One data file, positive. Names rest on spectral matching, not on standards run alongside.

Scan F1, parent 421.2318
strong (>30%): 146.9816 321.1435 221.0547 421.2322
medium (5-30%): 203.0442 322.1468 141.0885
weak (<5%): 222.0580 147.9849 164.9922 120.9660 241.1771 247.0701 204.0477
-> C18H39NaO7P+; most likely C18H39O7P as [M+Na]+. No structure assigned. Confidence 1.00. Retention time: 18.8 min.
Candidates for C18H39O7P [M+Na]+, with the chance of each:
Tri(butoxyethyl)phosphate, CCCCOCCOP(=O)(OCCOCCCC)OCCOCCCC 0.17
other 0.83
Assigned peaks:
141.0885 C6H14NaO2+
146.9816 C2H5NaO4P+
203.0442 C6H13NaO4P+
221.0547 C6H15NaO5P+
321.1435 C12H27NaO6P+ (C6H12O lost)
421.2322 precursor

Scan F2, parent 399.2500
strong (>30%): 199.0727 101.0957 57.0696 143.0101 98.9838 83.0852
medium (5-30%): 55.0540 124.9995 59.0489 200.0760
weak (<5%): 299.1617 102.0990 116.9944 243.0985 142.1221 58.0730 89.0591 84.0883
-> Putatively Tri(butoxyethyl)phosphate (C18H39O7P, [M+H]+): CCCCOCCOP(=O)(OCCOCCCC)OCCOCCCC A positional isomer or stereoisomer could give the same spectrum. Retention time: 18.9 min.
Assigned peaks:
55.0540 C4H7+
57.0696 C4H9+
59.0489 C3H7O+
83.0852 C6H11+
89.0591 C4H9O2+
98.9838 H4O4P+
101.0957 C6H13O+
124.9995 C2H6O4P+
143.0101 C2H8O5P+
199.0727 C6H16O5P+
243.0985 C8H20O6P+ (C10H20O lost)
299.1617 C12H28O6P+ (C6H12O lost)

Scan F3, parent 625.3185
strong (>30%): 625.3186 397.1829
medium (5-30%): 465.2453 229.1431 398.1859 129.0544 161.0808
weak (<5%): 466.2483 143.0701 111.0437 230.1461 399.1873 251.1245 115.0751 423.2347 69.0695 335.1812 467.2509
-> C30H50NaO12+; most likely C30H50O12 as [M+Na]+. No structure assigned. Confidence 0.98. Retention time: 19.4 min.
Assigned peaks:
111.0437 C6H7O2+
129.0544 C6H9O3+
143.0701 C7H11O3+
161.0808 C7H13O4+
229.1431 C12H21O4+
397.1829 C18H30NaO8+
465.2453 C23H38NaO8+ (C7H12O4 lost)
625.3186 precursor

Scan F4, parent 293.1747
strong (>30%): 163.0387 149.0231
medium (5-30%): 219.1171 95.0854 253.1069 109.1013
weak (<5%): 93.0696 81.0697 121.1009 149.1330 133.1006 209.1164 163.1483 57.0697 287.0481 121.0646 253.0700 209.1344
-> C17H25O4+; most likely C17H24O4 as [M+H]+. No structure assigned. Confidence 0.96. Retention time: 19.8 min.
Candidates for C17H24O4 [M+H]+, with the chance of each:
CCCCCCCCOC(=O)c1ccccc1C(=O)OC 0.30
other 0.70
Assigned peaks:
81.0697 C6H9+
93.0696 C7H9+
95.0854 C7H11+ (C10H14O4 lost)
109.1013 C8H13+ (C9H12O4 lost)
121.1009 C9H13+ (C8H12O4 lost)
133.1006 C10H13+ (C7H12O4 lost)
149.0231 C8H5O3+ (C9H20O lost)
149.1330 C11H17+ (C6H8O4 lost)
163.0387 C9H7O3+ (C8H18O lost)

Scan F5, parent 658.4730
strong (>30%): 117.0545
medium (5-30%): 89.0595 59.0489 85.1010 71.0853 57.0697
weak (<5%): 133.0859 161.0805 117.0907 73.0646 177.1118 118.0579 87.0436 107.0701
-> C32H68NO12+; most likely C32H64O12 as [M+NH4]+. No structure assigned. Confidence 0.99. Retention time: 19.9 min.
Candidates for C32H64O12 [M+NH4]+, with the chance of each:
CCCCCCCCCCCOCCOCCOCCOCCOCCOCCOCCOCCOCCOCC(=O)OC (in silico) 0.21
other 0.79
Assigned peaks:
57.0697 C4H9+
59.0489 C3H7O+
71.0853 C5H11+
85.1010 C6H13+
89.0595 C4H9O2+
117.0545 C5H9O3+
133.0859 C6H13O3+

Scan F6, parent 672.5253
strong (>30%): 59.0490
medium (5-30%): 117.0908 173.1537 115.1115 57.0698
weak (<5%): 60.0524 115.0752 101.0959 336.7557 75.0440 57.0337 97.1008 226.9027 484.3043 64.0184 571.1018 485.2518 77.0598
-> C34H74NO11+; most likely C34H70O11 as [M+NH4]+. No structure assigned. Confidence 0.96. Retention time: 20.1 min.
Candidates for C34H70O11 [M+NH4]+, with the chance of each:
CCCCOC(C)COC(C)COC(C)COC(C)COC(C)COC(C)COC(C)COC(C)COC(C)COC(C)CO 0.20
CCCCOCC(C)OCC(C)OCC(C)OCC(C)OCC(C)OCC(C)OCC(C)OCC(C)OCC(C)OCC(C)O (in silico) 0.18
other 0.62
Assigned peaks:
57.0698 C4H9+
59.0490 C3H7O+
115.1115 C7H15O+
117.0908 C6H13O2+
173.1537 C10H21O2+

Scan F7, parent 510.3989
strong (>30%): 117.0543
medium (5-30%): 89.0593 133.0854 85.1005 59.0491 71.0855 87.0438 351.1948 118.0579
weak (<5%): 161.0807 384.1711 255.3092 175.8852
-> C26H56NO8+; most likely C26H52O8 as [M+NH4]+. No structure assigned. Likely class: Carboxylic acids and derivatives. Confidence 0.99. Retention time: 20.1 min.
Candidates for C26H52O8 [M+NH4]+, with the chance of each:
CCCCCCCCCCCCCOCCOCCOCCOCCOCCOCC(=O)OC 0.49
CCCCCCCCCCCCOCCOCCOCCOCCOCCOCCC(=O)OC 0.13
CCCCCCCCCCCCCOCCOCCOCCOCCOCCOCCC(=O)O 0.05
other 0.33
Assigned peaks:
59.0491 C3H7O+
71.0855 C5H11+
85.1005 C6H13+
87.0438 C4H7O2+
89.0593 C4H9O2+
117.0543 C5H9O3+
133.0854 C6H13O3+
161.0807 C7H13O4+

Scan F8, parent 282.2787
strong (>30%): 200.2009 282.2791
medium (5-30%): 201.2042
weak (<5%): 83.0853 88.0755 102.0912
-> C18H36NO+; most likely C18H35NO as [M+H]+. No structure assigned. Confidence 0.99. Retention time: 20.5 min.
Candidates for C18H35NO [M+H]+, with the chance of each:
N-cyclohexyldodecanamide, CCCCCCCCCCCC(=O)NC1CCCCC1 0.46
other 0.54
Assigned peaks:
200.2009 C12H26NO+ (C6H10 lost)
282.2791 precursor

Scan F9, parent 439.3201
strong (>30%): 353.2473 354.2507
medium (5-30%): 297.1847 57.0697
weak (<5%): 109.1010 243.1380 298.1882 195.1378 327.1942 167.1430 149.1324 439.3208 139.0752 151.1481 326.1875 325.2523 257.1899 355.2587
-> Composition C29H43O3+; not identified further. Confidence 0.97. Retention time: 21.1 min.
Assigned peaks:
57.0697 C4H9+
109.1010 C8H13+
243.1380 C16H19O2+ (C13H24O lost)
297.1847 C20H25O2+ (C9H18O lost)
353.2473 C24H33O2+ (C5H10O lost)
439.3208 precursor

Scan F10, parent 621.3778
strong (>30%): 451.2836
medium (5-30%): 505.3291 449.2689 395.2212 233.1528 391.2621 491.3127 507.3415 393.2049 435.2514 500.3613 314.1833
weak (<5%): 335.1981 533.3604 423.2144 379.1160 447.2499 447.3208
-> Unknown. Retention time: 21.3 min.

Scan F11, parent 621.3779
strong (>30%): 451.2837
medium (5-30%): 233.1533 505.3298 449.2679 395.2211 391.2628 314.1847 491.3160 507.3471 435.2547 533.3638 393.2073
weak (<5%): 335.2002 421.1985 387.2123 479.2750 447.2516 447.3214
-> Unassigned. Retention time: 21.3 min.

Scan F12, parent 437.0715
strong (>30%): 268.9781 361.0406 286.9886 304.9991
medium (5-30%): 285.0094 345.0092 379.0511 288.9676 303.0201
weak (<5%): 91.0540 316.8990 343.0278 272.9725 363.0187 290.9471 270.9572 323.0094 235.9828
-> Unassigned. Retention time: 21.3 min.

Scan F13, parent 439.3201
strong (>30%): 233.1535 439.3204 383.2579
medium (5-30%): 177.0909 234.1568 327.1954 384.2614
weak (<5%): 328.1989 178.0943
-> C29H43O3+; most likely C29H42O3 as [M+H]+. No structure assigned. Likely class: Benzene and substituted derivatives. Confidence 0.99. Retention time: 21.3 min.
Candidates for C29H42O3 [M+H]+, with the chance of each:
bis(3,5-ditert-butyl-4-hydroxyphenyl)methanone, CC(C)(C)c1cc(C(=O)c2cc(C(C)(C)C)c(O)c(C(C)(C)C)c2)cc(C(C)(C)C)c1O 0.30
(2,4-ditert-butylphenyl) 3,5-ditert-butyl-4-hydroxybenzoate, CC(C)(C)c1ccc(OC(=O)c2cc(C(C)(C)C)c(O)c(C(C)(C)C)c2)c(C(C)(C)C)c1 0.22
bis(2,6-ditert-butyl-4-hydroxyphenyl)methanone, CC(C)(C)c1cc(O)cc(C(C)(C)C)c1C(=O)c1c(C(C)(C)C)cc(O)cc1C(C)(C)C 0.07
bis(2,5-ditert-butyl-4-hydroxyphenyl)methanone, CC(C)(C)c1cc(C(=O)c2cc(C(C)(C)C)c(O)cc2C(C)(C)C)c(C(C)(C)C)cc1O 0.04
bis(2,3-ditert-butyl-4-hydroxyphenyl)methanone, CC(C)(C)c1c(O)ccc(C(=O)c2ccc(O)c(C(C)(C)C)c2C(C)(C)C)c1C(C)(C)C 0.04
other 0.33
Assigned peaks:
177.0909 C11H13O2+
233.1535 C15H21O2+
327.1954 C21H27O3+ (C8H16 lost)
383.2579 C25H35O3+ (C4H8 lost)
439.3204 precursor

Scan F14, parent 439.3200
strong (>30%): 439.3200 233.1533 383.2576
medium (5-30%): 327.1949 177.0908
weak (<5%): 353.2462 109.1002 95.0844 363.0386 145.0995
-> Composition C29H43O3+; not identified further. Confidence 1.00. Retention time: 21.4 min.
Assigned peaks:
177.0908 C11H13O2+
233.1533 C15H21O2+
327.1949 C21H27O3+ (C8H16 lost)
383.2576 C25H35O3+ (C4H8 lost)
439.3200 precursor

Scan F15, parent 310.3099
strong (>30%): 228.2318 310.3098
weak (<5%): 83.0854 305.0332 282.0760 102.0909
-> C20H40NO+; most likely C20H39NO as [M+H]+. No structure assigned. Confidence 0.85. Retention time: 21.4 min.
Candidates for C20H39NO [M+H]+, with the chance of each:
N-cyclohexyltetradecanamide, CCCCCCCCCCCCCC(=O)NC1CCCCC1 0.22
other 0.78
Assigned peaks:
228.2318 C14H30NO+ (C6H10 lost)
310.3098 precursor

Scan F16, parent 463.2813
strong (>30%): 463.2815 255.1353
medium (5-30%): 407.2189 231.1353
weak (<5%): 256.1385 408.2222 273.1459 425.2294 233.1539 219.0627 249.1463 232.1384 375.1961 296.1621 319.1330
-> C28H40NaO4+; most likely C28H40O4 as [M+Na]+. No structure assigned. Likely class: Prenol lipids. Confidence 0.98. Retention time: 21.5 min.
Candidates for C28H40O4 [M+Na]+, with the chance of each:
CCCCCC=CC(C)=CC=CC(=O)OC1CCC2C(O)c3occ(C)c3CC2(C)C1C 0.06
CCCCCC=CC(C)=CC=CC(=O)OC1CCC2C(=O)C(=O)C(=C(C)C)CC2(C)C1C (in silico) 0.06
other 0.88
Assigned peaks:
231.1353 C13H20NaO2+
233.1539 C15H21O2+
255.1353 C15H20NaO2+
273.1459 C15H22NaO3+ (C13H18O lost)
407.2189 C24H32NaO4+ (C4H8 lost)
463.2815 precursor

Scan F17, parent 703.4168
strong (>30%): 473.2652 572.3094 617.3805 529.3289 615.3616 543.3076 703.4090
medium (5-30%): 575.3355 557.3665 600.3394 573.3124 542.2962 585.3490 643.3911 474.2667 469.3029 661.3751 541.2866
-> No confident match or formula. Retention time: 21.6 min.

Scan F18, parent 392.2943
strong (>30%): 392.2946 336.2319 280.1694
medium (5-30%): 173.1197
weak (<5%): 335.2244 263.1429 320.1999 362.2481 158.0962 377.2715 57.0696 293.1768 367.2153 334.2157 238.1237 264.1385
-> C27H38NO+; most likely C27H37NO as [M+H]+. No structure assigned. Confidence 0.81. Retention time: 21.7 min.
Assigned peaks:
280.1694 C19H22NO+ (C8H16 lost)
336.2319 C23H30NO+ (C4H8 lost)
392.2946 precursor

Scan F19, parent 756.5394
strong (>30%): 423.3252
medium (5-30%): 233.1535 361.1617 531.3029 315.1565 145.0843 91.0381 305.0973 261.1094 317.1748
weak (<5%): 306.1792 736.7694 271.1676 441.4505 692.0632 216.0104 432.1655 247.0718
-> No annotation. Retention time: 22.0 min.

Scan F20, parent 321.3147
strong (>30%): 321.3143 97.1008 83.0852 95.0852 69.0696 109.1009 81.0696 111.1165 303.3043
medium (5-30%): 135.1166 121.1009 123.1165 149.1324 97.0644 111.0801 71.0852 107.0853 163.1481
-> Composition C22H41O+; not identified further. Confidence 1.00. Retention time: 22.2 min.
Assigned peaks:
69.0696 C5H9+
71.0852 C5H11+
81.0696 C6H9+
83.0852 C6H11+
95.0852 C7H11+
97.0644 C6H9O+
97.1008 C7H13+
107.0853 C8H11+
109.1009 C8H13+
111.0801 C7H11O+
111.1165 C8H15+
121.1009 C9H13+
123.1165 C9H15+ (C13H26O lost)
135.1166 C10H15+ (C12H26O lost)
149.1324 C11H17+ (C11H24O lost)
163.1481 C12H19+ (C10H22O lost)
303.3043 C22H39+ (H2O lost)
321.3143 precursor

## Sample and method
Source given for the study: environmental samples
MS platform: Q Exactive
Preparation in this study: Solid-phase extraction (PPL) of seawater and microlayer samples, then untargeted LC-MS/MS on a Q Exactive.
Setting: seaspray mesocosm
Material: dissolved organic matter
Extract: solid-phase extraction (PPL)
Study: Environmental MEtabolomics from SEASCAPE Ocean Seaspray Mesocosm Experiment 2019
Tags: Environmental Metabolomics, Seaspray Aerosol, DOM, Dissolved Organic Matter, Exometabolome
